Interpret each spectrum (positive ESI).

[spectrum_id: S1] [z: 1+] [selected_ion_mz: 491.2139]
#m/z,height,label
171.0769,74,C7H11N2O3+
182.0431,272,
183.1379,52,C11H19O2+
229.1526,1000,C11H21N2O3+
230.1572,184,
244.1284,51,C10H18N3O4+
246.1457,50,
263.0662,188,
489.2440,95,
489.2834,53,
491.2147,389,precursor
C20H35N4O8S+; most likely C20H34N4O8S as [M+H]+. No structure assigned. Elutes at 105 s.
Candidates for C20H34N4O8S [M+H]+, with the chance of each: CC(C)CC(NC(=O)C1CCCN1C(=O)C(CC(=O)O)NC(=O)C(N)CCS(C)=O)C(=O)O (in silico) (6%) | CCC(C)C(NC(=O)C1CCCN1C(=O)C(CCS(C)=O)NC(=O)C(N)CC(=O)O)C(=O)O (in silico) (5%) | not listed (89%)

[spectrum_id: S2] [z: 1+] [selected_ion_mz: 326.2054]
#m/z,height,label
104.0534,70,
116.0705,360,C5H10NO2+
181.0984,49,C9H13N2O2+ (C7H15NO2 lost)
183.1480,683,C10H19N2O+ (C6H9NO3 lost)
184.1426,49,C9H18N3O+ (C7H10O3 lost)
185.1642,60,C10H21N2O+ (C6H7NO3 lost)
211.1435,1000,C11H19N2O2+ (C5H9NO2 lost)
212.1461,162,
213.1618,68,C11H21N2O2+ (C5H7NO2 lost)
229.1513,57,
326.2052,774,precursor
C16H28N3O4+; most likely C16H27N3O4 as [M+H]+. No structure assigned. Elutes at 127 s.
Candidates for C16H27N3O4 [M+H]+, with the chance of each: Pro-Ile-Pro, CCC(C)C(NC(=O)C1CCCN1)C(=O)N1CCCC1C(=O)O (47%) | Pro-Leu-Pro, CC(C)CC(NC(=O)C1CCCN1)C(=O)N1CCCC1C(=O)O (14%) | not listed (39%)

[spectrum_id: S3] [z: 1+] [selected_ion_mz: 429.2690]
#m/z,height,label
183.1488,289,C10H19N2O+
185.1250,70,
203.1013,95,C8H15N2O4+
211.1415,224,
215.1400,112,C10H19N2O3+
219.1311,78,C9H19N2O4+
235.1189,58,
235.1556,58,
244.1294,134,C10H18N3O4+ (C10H19NO2 lost)
245.1071,66,
246.1449,57,C10H20N3O4+ (C10H17NO2 lost)
316.1826,183,C14H26N3O5+ (C6H11NO lost)
317.1922,73,C16H29O6+ (C4H8N4 lost)
429.2688,1000,precursor
C20H37N4O6+; most likely C20H36N4O6 as [M+H]+. No structure assigned. Likely class: Polypeptides. Elutes at 133 s.

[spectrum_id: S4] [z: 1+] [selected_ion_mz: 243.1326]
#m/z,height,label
84.0456,54,C4H6NO+ (C7H13NO3 lost)
85.0812,34,
86.0947,40,C5H12N+ (C6H7NO4 lost)
87.0930,27,C4H11N2+ (C7H8O4 lost)
106.0725,33,
130.0509,37,C5H8NO3+ (C6H11NO lost)
132.1015,417,C6H14NO2+ (C5H5NO2 lost)
167.1183,30,C9H15N2O+ (C2H4O3 lost)
197.1266,364,C10H17N2O2+ (CH2O2 lost)
198.1296,87,
223.1572,34,
225.0603,29,
225.1242,69,C11H17N2O3+ (H2O lost)
243.1311,1000,precursor
Composition C11H19N2O4+; not identified further. Likely class: Carboxylic acids and derivatives. Elutes at 143 s.

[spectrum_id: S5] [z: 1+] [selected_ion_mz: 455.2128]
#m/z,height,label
102.0553,291,C4H8NO2+
181.0970,743,C9H13N2O2+
183.1133,579,C9H15N2O2+
209.0911,680,C10H13N2O3+
215.1378,273,C10H19N2O3+
227.1000,224,
229.1181,1000,C10H17N2O4+
229.1512,248,
230.1205,284,
247.1272,882,C10H19N2O5+
338.1333,529,C15H20N3O6+ (C5H11NO2 lost)
409.2049,233,C19H29N4O6+ (CH2O2 lost)
437.2022,255,C20H29N4O7+ (H2O lost)
455.2138,912,precursor
Composition C20H31N4O8+; not identified further. Elutes at 145 s.

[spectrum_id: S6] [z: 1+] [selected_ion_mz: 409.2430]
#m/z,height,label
139.1215,129,C8H15N2+
167.1180,154,C9H15N2O+
195.1112,1000,C10H15N2O2+
196.1160,133,
215.1377,138,C10H19N2O3+ (C10H14N2O2 lost)
292.1627,52,C15H22N3O3+ (C5H11NO2 lost)
409.2437,140,precursor
C20H33N4O5+; most likely C20H32N4O5 as [M+H]+. No structure assigned. Elutes at 147 s.
Candidates for C20H32N4O5 [M+H]+, with the chance of each: CC(C)C(NC(=O)C1CCCN1C(=O)C1CCCN1C(=O)C1CCCN1)C(=O)O (in silico) (7%) | CC(C)C(NC(=O)C1CCCN1C(=O)C1CCCN1)C(=O)N1CCCC1C(=O)O (in silico) (5%) | not listed (88%)

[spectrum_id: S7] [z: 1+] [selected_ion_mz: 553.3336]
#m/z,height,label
183.1471,95,
195.0741,68,
211.1430,94,C11H19N2O2+
212.1015,265,C9H14N3O3+
229.1538,616,C11H21N2O3+
230.1584,126,
244.1276,79,
245.1102,127,
308.1607,61,C15H22N3O4+
309.1445,98,C15H21N2O5+
325.1807,157,C10H25N6O6+
343.1948,94,
440.2513,118,
553.3320,1000,precursor
C26H45N6O7+; most likely C26H44N6O7 as [M+H]+. No structure assigned. Elutes at 164 s.

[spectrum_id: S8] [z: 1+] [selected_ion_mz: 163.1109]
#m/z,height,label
107.0011,10,
107.0483,173,C7H7O+ (C4H8 lost)
108.0569,7,
120.0474,10,
130.0571,8,
135.0798,150,C9H11O+ (C2H4 lost)
135.1059,15,
136.0797,17,
163.1106,1000,precursor
Composition C11H15O+; not identified further. Elutes at 248 s.
Candidates for C11H16O2 [M+H-H2O]+, with the chance of each: 1-(4-ethoxyphenyl)propan-1-ol, CCOc1ccc(C(O)CC)cc1 (18%) | not listed (82%)

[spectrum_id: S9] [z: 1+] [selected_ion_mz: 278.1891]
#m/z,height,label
91.0554,91,C7H7+ (C13H17N lost)
105.0650,38,
117.0673,47,
163.1062,46,
179.0894,79,
184.1045,43,
191.0820,54,
193.1030,52,C15H13+ (C5H11N lost)
204.0940,84,
205.0957,39,
233.1303,304,C18H17+ (C2H7N lost)
234.1282,102,C17H16N+ (C3H8 lost)
251.0790,44,
278.1884,1000,precursor
Composition C20H24N+; not identified further. Elutes at 249 s.

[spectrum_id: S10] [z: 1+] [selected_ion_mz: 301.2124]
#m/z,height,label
84.0425,43,C4H6NO+
102.0742,47,
129.0648,452,C5H9N2O2+ (C10H20O2 lost)
130.0485,781,C5H8NO3+ (C10H21NO lost)
131.0526,63,
147.0769,455,C5H11N2O3+ (C10H18O lost)
148.0820,38,
155.1069,38,C9H15O2+ (C6H14N2O2 lost)
155.1393,124,
172.1732,57,
283.2040,68,C15H27N2O3+ (H2O lost)
284.1856,226,C15H26NO4+ (NH3 lost)
285.1955,40,
301.2127,1000,precursor
C15H29N2O4+; most likely C15H28N2O4 as [M+H]+. No structure assigned. Elutes at 257 s.
Candidates for C15H28N2O4 [M+H]+, with the chance of each: Gln-C10:0, CCCCCCCCCC(=O)NC(CCC(N)=O)C(=O)O (30%) | not listed (70%)

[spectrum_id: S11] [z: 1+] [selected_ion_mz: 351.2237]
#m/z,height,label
152.0637,31,
183.1426,25,
186.0146,31,
193.0903,45,
194.1295,26,
195.0468,25,
197.0924,147,C9H13N2O3+ (C8H19NaO lost)
198.1030,25,
229.1497,101,C9H22N2NaO3+ (C8H10O lost)
231.1247,123,
232.1218,27,
259.1121,48,
316.1803,29,
351.2256,1000,precursor
C17H32N2NaO4+; most likely C17H32N2O4 as [M+Na]+. No structure assigned. Another ion of the same compound would help confirm this. Elutes at 267 s.

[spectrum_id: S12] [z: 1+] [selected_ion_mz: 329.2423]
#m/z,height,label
112.0766,567,C6H10NO+
129.1029,194,C6H13N2O+
175.1062,1000,C7H15N2O3+ (C10H18O lost)
176.1096,81,
269.1906,40,
269.2192,86,C15H29N2O2+ (C2H4O2 lost)
311.2311,419,C17H31N2O3+ (H2O lost)
312.2398,42,
329.2422,970,precursor
C17H33N2O4+; most likely C17H32N2O4 as [M+H]+. No structure assigned. Likely class: Carboxylic acids and derivatives. Elutes at 268 s.
Candidates for C17H32N2O4 [M+H]+, with the chance of each: CCCCCCCCCC(=O)NC(CCCNC(C)=O)C(=O)O (in silico) (13%) | CCCCCCCCCC(=O)NCCCC(NC(C)=O)C(=O)O (in silico) (10%) | not listed (77%)

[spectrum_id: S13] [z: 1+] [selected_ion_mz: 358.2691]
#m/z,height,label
113.0690,171,C5H9N2O+
114.0769,43,
159.0778,361,C6H11N2O3+ (C12H25NO lost)
160.0749,54,C10H10NO+ (C8H26N2O3 lost)
171.1419,55,
176.1056,71,C11H14NO+ (C7H22N2O3 lost)
191.0758,43,
315.2531,44,
341.1907,82,
341.2433,1000,C18H33N2O4+ (NH3 lost)
342.2143,59,
342.2497,292,
343.2406,43,
358.2706,161,precursor
C18H36N3O4+; most likely C18H35N3O4 as [M+H]+. No structure assigned. Elutes at 295 s.

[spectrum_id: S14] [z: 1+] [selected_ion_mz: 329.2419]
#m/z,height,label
83.0607,168,C4H7N2+
84.0538,120,
101.0730,488,
129.0663,666,C5H9N2O2+
130.0493,1000,C5H8NO3+ (C12H25NO lost)
147.0765,405,C5H11N2O3+ (C12H22O lost)
148.0761,112,C9H10NO+ (C8H23NO3 lost)
183.1781,197,
238.1013,154,
241.0572,129,
311.2281,168,
312.2100,216,
324.0364,110,
329.2396,813,precursor
C17H33N2O4+; most likely C17H32N2O4 as [M+H]+. No structure assigned. Likely class: Carboxylic acids and derivatives. Elutes at 298 s.
Candidates for C17H32N2O4 [M+H]+, with the chance of each: 5-amino-2-(dodecanoylamino)-5-oxopentanoic acid, CCCCCCCCCCCC(=O)NC(CCC(N)=O)C(=O)O (30%) | 5-amino-4-(dodecanoylamino)-5-oxopentanoic acid, CCCCCCCCCCCC(=O)NC(CCC(=O)O)C(N)=O (4%) | not listed (66%)

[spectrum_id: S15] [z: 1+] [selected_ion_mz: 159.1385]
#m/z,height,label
89.0606,191,
103.0751,251,C5H11O2+ (C4H8 lost)
117.0921,93,C6H13O2+ (C3H6 lost)
118.0903,120,
141.1247,101,
159.1357,1000,
C9H19O2+; most likely C9H18O2 as [M+H]+. No structure assigned. Elutes at 305 s.
Candidates for C9H18O2 [M+H]+, with the chance of each: Methyl n-octanoate, CCCCCCCC(=O)OC (30%) | 2-hexyl-1,3-dioxolane, CCCCCCC1OCCO1 (6%) | Perlargonic acid, CCCCCCCCC(=O)O (4%) | Pentyl butyrate, CCCCCOC(=O)CCC (4%) | not listed (56%)

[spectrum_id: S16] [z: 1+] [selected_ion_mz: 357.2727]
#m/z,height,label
112.0741,386,C6H10NO+
129.1027,50,C6H13N2O+
175.1074,1000,C7H15N2O3+ (C12H22O lost)
176.1095,63,
297.2509,45,C17H33N2O2+ (C2H4O2 lost)
339.2625,228,C19H35N2O3+ (H2O lost)
340.2634,94,
357.2733,948,precursor
C19H37N2O4+; most likely C19H36N2O4 as [M+H]+. No structure assigned. Likely class: Carboxylic acids and derivatives. Elutes at 307 s.
Candidates for C19H36N2O4 [M+H]+, with the chance of each: CCCCCCCCCCCC(=O)NC(CCCNC(C)=O)C(=O)O (in silico) (9%) | CCCCCCCCCCCC(=O)NCCCC(NC(C)=O)C(=O)O (in silico) (9%) | not listed (82%)

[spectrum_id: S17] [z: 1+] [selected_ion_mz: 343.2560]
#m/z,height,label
95.0864,84,C7H11+
97.1035,106,
101.0676,102,
123.0816,87,C8H11O+
129.0668,491,C5H9N2O2+
130.0490,1000,C5H8NO3+
147.0753,473,C5H11N2O3+ (C13H24O lost)
197.1846,132,
214.2175,209,C13H28NO+ (C5H7NO3 lost)
215.2101,91,C12H27N2O+ (C6H8O3 lost)
230.1121,104,
326.2351,385,C18H32NO4+ (NH3 lost)
327.2398,103,
343.2564,765,precursor
C18H35N2O4+; most likely C18H34N2O4 as [M+H]+. No structure assigned. Elutes at 311 s.

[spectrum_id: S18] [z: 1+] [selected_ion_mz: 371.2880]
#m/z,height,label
112.0760,459,C6H10NO+
129.1037,267,C6H13N2O+
130.1056,51,
157.0948,39,
175.1077,937,C7H15N2O3+ (C13H24O lost)
176.1066,149,C11H14NO+ (C9H25NO3 lost)
311.2733,124,
312.2679,89,
353.2721,156,
353.2938,143,
354.2669,91,C20H36NO4+ (NH3 lost)
371.2891,1000,precursor
C20H39N2O4+; most likely C20H38N2O4 as [M+H]+. No structure assigned. Elutes at 323 s.
Candidates for C20H38N2O4 [M+H]+, with the chance of each: CCCCCCCCCCCCC(=O)NC(CCCNC(C)=O)C(=O)O (in silico) (15%) | CCCCCCCCCCCCC(=O)NCCCC(NC(C)=O)C(=O)O (in silico) (7%) | not listed (78%)

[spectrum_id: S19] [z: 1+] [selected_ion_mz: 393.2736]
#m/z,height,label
101.0726,60,C4H9N2O+
123.0321,53,
123.0493,32,
134.9474,59,
152.0345,65,C7H6NO3+
169.0595,89,
289.1115,56,
295.2266,40,
295.8936,24,
302.1168,60,
325.1605,20,
335.2808,35,
376.2529,65,
393.2694,1000,precursor
Composition C20H38N2NaO4+; not identified further. Another ion of the same compound would help confirm this. Elutes at 350 s.

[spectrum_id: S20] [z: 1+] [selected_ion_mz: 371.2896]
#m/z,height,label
101.0632,147,
109.1016,108,C8H13+
111.1061,125,
129.0671,511,C5H9N2O2+
130.0491,1000,C5H8NO3+
147.0806,306,C10H11O+
242.2424,235,
243.2536,108,
353.2783,172,C20H37N2O3+ (H2O lost)
354.0248,62,
354.2276,65,
354.2572,207,
355.2650,99,
371.2918,862,precursor
C20H39N2O4+; most likely C20H38N2O4 as [M+H]+. No structure assigned. Elutes at 351 s.
Candidates for C20H38N2O4 [M+H]+, with the chance of each: 5-amino-5-oxo-2-(pentadecanoylamino)pentanoic acid, CCCCCCCCCCCCCCC(=O)NC(CCC(N)=O)C(=O)O (in silico) (12%) | not listed (88%)

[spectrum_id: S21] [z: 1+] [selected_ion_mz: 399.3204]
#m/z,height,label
112.0763,298,C6H10NO+
113.0789,46,
115.0875,37,C5H11N2O+
129.1050,103,
175.1073,810,C7H15N2O3+
176.1108,92,
339.2942,49,
381.3128,212,C22H41N2O3+ (H2O lost)
382.3055,77,
399.3223,1000,precursor
C22H43N2O4+; most likely C22H42N2O4 as [M+H]+. No structure assigned. Elutes at 359 s.
Candidates for C22H42N2O4 [M+H]+, with the chance of each: CCCCCCCCCCCCCCC(=O)NC(CCCNC(C)=O)C(=O)O (in silico) (15%) | CCCCCCCCCCCCCCC(=O)NCCCC(NC(C)=O)C(=O)O (in silico) (5%) | not listed (80%)

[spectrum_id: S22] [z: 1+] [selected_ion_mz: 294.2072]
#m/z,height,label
161.0948,184,C11H13O+ (C6H15NO2 lost)
165.0451,66,
168.9833,111,
175.1103,226,C12H15O+ (C5H13NO2 lost)
179.1008,100,
203.1111,117,
221.1189,1000,C13H17O3+ (C4H11N lost)
222.1353,111,
277.1414,111,
277.1804,361,C17H25O3+ (NH3 lost)
294.2042,308,precursor
Composition C17H28NO3+; not identified further. Elutes at 360 s.

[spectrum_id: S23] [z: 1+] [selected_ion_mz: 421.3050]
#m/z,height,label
180.0626,18,C7H11NNaO3+
197.0699,75,
197.0920,131,
198.0974,40,
243.9475,13,
418.0961,13,
421.3053,1000,precursor
C22H42N2NaO4+; most likely C22H42N2O4 as [M+Na]+. No structure assigned. Another ion of the same compound would help confirm this. Elutes at 360 s.

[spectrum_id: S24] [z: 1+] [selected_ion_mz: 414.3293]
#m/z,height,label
95.0885,78,
113.0695,205,C5H9N2O+
159.0465,43,
159.0766,448,C6H11N2O3+
176.1024,91,C6H14N3O3+
396.3325,63,
397.1938,52,
397.3021,1000,C22H41N2O4+ (NH3 lost)
398.2957,136,
C22H44N3O4+; most likely C22H43N3O4 as [M+H]+. No structure assigned. Elutes at 370 s.
Candidates for C22H43N3O4 [M+H]+, with the chance of each: Citrulline-C16:0, CCCCCCCCCCCCCCCC(=O)NC(CCCNC(N)=O)C(=O)O (in silico) (17%) | not listed (83%)

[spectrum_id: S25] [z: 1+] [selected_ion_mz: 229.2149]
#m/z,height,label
83.0506,30,C5H7O+ (C9H22O lost)
85.1020,38,C6H13+ (C8H16O2 lost)
89.0604,106,
93.0715,23,C7H9+ (C7H20O2 lost)
101.0597,56,C5H9O2+ (C9H20 lost)
103.0763,111,C5H11O2+ (C9H18 lost)
109.0984,44,
117.0882,33,
125.0987,35,
159.1395,24,C9H19O2+ (C5H10 lost)
163.1586,20,
181.1003,22,
210.1886,20,
229.2145,1000,precursor
Composition C14H29O2+; not identified further. Elutes at 420 s.
Candidates for C14H28O2 [M+H]+, with the chance of each: Ethyl dodecanoate, CCCCCCCCCCCC(=O)OCC (11%) | Dodecyl acetate, CCCCCCCCCCCCOC(C)=O (6%) | Methyl tridecanoate, CCCCCCCCCCCCC(=O)OC (4%) | 9,10-dimethyldodecanoic acid, CCC(C)C(C)CCCCCCCC(=O)O (4%) | not listed (75%)

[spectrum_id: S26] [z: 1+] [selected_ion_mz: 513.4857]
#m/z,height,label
95.0856,118,C7H11+
109.1006,88,C8H13+
123.1155,63,C9H15+
221.2256,45,C16H29+
239.2358,1000,C16H31O+
240.2401,211,
257.2462,719,C16H33O2+
258.2470,88,
275.2575,111,C16H35O3+
Composition C32H65O4+; not identified further. Elutes at 458 s.

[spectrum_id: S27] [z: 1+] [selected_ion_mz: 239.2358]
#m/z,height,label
81.0684,168,C6H9+ (C10H22O lost)
83.0839,202,C6H11+ (C10H20O lost)
85.1002,251,C6H13+ (C10H18O lost)
93.0694,127,C7H9+ (C9H22O lost)
95.0847,1000,C7H11+ (C9H20O lost)
97.1041,397,
109.1023,582,C8H13+ (C8H18O lost)
111.1178,109,C8H15+ (C8H16O lost)
113.1398,127,
123.1155,408,C9H15+ (C7H16O lost)
137.1329,95,C10H17+ (C6H14O lost)
139.1475,96,C10H19+ (C6H12O lost)
221.2265,154,C16H29+ (H2O lost)
239.2368,333,precursor
Composition C16H31O+; not identified further. Likely class: Fatty Acyls. Possibly formed in the source. Possibly an in-source product of S26. Elutes at 459 s.

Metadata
Species: Staphylococcus epidermidis
Instrument: maXis
Preparation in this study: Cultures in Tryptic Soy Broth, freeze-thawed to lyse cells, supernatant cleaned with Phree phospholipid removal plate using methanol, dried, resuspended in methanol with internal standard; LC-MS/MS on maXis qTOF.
Sample metadata: medium: Tryptic Soy Broth; material: bacterial culture supernatant extract; setting: healthy human skin isolate; extract: methanol
Project: Staphylococcus healthy skin isolates
